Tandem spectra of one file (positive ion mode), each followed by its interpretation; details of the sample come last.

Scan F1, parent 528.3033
strong (>50%): 387.286 [C25H39O3+]
medium (15-50%): 242.147 [C9H25NO4P+], 243.130, 356.293 [C24H38NO+], 388.288
weak (<15%): 91.052 [C7H7+], 93.068 [C7H9+], 98.983 [H4O4P+], 101.069, 119.083 [C9H11+], 129.066, 131.084 [C10H11+], 132.097, 133.099 [C10H13+], 197.126 [C8H22O3P+], 211.203 [C14H27O+], 268.222 [C16H30NO2+], 357.298
Level 3: LPE 22:5 | C27H46NO7P | [M+H]+. It comes off at 6.6 min.

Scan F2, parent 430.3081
strong (>50%): 430.309 [C23H44NO6+ (precursor)]
medium (15-50%): 85.027 [C4H5O2+], 287.216 [C16H31O4+]
weak (<15%): 95.081, 109.099 [C8H13+], 135.112, 144.098, 149.131 [C11H17+], 205.190, 215.179 [C16H23+], 223.203 [C15H27O+], 251.194, 269.204, 288.220, 325.232 [C19H33O4+], 353.227 [C20H33O5+ (loss of C3H11NO)], 354.232, 371.236 [C20H35O6+ (loss of C3H9N)]
Composition C23H44NO6+; not identified further. (p = 1.00). It comes off at 5.2 min.

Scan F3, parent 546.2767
strong (>50%): 361.270 [C23H37O3+]
medium (15-50%): 203.177 [C15H23+], 362.272
weak (<15%): 91.053 [C7H7+], 93.068 [C7H9+], 105.066, 119.082, 121.098, 129.053 [C6H9O3+], 131.083, 133.098 [C10H13+], 147.114 [C11H15+], 157.098, 171.113, 173.019 [C3H10O6P+], 269.225 [C20H29+], 363.278, 374.261
Composition C26H45NO9P+; not identified further. Class: Glycerophospholipids. (p = 0.99). It comes off at 6.1 min.

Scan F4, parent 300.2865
strong (>50%): 282.275 [C18H36NO+ (loss of H2O)]
medium (15-50%): 252.265 [C17H34N+ (loss of CH4O2)], 264.265 [C18H34N+ (loss of 2 H2O)], 283.278
weak (<15%): 79.053, 81.069 [C6H9+], 82.063, 83.083, 93.068, 95.084 [C7H11+], 107.083, 109.094, 121.099 [C9H13+], 135.115 [C10H15+], 253.268, 262.247, 265.268, 284.280
Formula only (level 4): C18H37NO2, [M+H]+. It comes off at 6.1 min.

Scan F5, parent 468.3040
strong (>50%): 327.287 [C20H39O3+]
medium (15-50%): 296.293 [C19H38NO+], 328.289
weak (<15%): 385.292, 468.301 [C22H47NO7P+ (precursor)]
Composition C22H47NO7P+; not identified further. Class: Glycerophospholipids. (p = 1.00). It comes off at 6.7 min.

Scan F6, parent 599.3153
strong (>50%): 339.287 [C21H39O3+]
medium (15-50%): 340.290
weak (<15%): 95.084 [C7H11+], 98.984, 135.112, 155.008 [C3H8O5P+], 173.014, 188.088, 220.033, 261.035, 261.062, 265.250 [C18H33O+], 276.059, 335.068, 516.302, 517.307, 523.207
C27H52O12P+; most likely C27H51O12P as [M+H]+. No structure assigned. Class: Glycerophospholipids. (p = 0.91). It comes off at 6.5 min.

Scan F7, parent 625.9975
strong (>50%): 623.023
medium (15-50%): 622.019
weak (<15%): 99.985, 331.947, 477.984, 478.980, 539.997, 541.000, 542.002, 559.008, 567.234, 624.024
Not annotated. It comes off at 5.7 min.

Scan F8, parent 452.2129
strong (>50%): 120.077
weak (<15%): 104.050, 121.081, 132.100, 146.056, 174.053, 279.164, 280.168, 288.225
Unassigned. It comes off at 4.5 min.

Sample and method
Organism or sample type: Mus musculus
Instrument: impact
Method: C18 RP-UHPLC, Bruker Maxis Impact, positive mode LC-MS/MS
Tags: GNPS, Metabolomics, mus musculus
Repository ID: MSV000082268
